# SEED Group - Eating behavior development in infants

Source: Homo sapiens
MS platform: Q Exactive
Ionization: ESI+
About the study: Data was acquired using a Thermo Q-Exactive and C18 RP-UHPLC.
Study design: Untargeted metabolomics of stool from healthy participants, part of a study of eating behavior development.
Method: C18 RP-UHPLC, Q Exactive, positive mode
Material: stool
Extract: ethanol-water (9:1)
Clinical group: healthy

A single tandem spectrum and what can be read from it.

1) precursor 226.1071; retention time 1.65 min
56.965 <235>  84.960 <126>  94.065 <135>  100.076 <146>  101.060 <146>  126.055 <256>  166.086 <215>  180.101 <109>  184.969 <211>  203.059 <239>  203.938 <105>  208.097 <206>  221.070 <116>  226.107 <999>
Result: Ion formula C11H16NO4+; adduct and structure open. Confidence 0.94.
Peak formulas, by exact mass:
- 94.065 C6H8N+
- 100.076 C5H10NO+
- 101.060 C5H9O2+
- 126.055 C6H8NO2+
- 166.086 C9H12NO2+ loss of C2H4O2
- 180.101 C10H14NO2+ loss of CH2O2
- 208.097 C11H14NO3+ loss of H2O
- 226.107 precursor
